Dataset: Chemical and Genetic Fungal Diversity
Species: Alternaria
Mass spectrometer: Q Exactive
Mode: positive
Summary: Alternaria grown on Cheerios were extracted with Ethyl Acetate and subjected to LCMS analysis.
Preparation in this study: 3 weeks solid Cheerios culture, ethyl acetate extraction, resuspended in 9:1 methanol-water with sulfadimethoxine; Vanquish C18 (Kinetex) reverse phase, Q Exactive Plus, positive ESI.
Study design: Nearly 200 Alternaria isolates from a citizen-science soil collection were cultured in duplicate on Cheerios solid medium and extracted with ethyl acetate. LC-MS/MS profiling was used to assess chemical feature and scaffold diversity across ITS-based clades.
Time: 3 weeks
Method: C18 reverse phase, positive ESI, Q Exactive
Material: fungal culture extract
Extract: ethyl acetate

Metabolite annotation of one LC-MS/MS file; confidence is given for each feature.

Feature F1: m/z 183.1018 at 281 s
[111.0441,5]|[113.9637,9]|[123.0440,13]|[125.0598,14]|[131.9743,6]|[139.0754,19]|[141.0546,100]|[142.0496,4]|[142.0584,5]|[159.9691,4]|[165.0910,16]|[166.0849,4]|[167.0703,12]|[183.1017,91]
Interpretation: Likely formula C10H14O3 ([M+H]+, ion C10H15O3+).
Peaks: 111.0441 C6H7O2+ (loss of C4H8O); 123.0440 C7H7O2+ (loss of C3H8O); 125.0598 C7H9O2+ (loss of C3H6O); 139.0754 C8H11O2+ (loss of C2H4O); 141.0546 C7H9O3+ (loss of C3H6); 165.0910 C10H13O2+ (loss of H2O); 167.0703 C9H11O3+ (loss of CH4); 183.1017 precursor

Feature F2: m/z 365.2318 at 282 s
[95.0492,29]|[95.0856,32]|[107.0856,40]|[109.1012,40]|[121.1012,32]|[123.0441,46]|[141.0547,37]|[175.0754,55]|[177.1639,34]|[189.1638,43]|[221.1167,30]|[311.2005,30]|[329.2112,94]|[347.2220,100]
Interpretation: Composition C21H33O5+; not identified further.
Peaks: 95.0492 C6H7O+; 95.0856 C7H11+; 107.0856 C8H11+; 109.1012 C8H13+; 121.1012 C9H13+; 123.0441 C7H7O2+; 141.0547 C7H9O3+; 175.0754 C11H11O2+; 177.1639 C13H21+; 189.1638 C14H21+; 221.1167 C13H17O3+; 311.2005 C21H27O2+ (loss of 3 H2O); 329.2112 C21H29O3+ (loss of 2 H2O); 347.2220 C21H31O4+ (loss of H2O)

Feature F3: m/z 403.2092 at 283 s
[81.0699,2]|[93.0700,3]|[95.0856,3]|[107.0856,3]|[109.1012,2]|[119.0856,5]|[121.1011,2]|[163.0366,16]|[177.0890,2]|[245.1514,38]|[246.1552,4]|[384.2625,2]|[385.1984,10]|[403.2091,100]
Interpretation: Likely formula C21H32O6 ([M+Na]+, ion C21H32NaO6+).
Peaks: 81.0699 C6H9+; 93.0700 C7H9+; 95.0856 C7H11+; 107.0856 C8H11+; 109.1012 C8H13+; 119.0856 C9H11+; 121.1011 C9H13+; 163.0366 C7H8NaO3+; 177.0890 C9H14NaO2+; 245.1514 C14H22NaO2+; 385.1984 C21H30NaO5+ (loss of H2O); 403.2091 precursor

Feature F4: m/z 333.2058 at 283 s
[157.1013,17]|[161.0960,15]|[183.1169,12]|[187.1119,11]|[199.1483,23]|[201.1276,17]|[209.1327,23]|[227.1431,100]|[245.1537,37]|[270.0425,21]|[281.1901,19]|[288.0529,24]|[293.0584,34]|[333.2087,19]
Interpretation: Composition C20H29O4+; not identified further.
Peaks: 157.1013 C12H13+; 161.0960 C11H13O+; 183.1169 C14H15+; 187.1119 C13H15O+; 199.1483 C15H19+; 201.1276 C14H17O+; 227.1431 C16H19O+; 245.1537 C16H21O2+ (loss of C4H8O2); 333.2087 precursor

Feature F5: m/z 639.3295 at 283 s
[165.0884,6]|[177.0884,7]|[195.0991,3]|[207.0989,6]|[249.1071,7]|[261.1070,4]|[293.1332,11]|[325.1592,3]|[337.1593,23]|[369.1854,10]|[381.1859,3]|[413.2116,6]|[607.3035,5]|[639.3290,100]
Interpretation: Unknown.
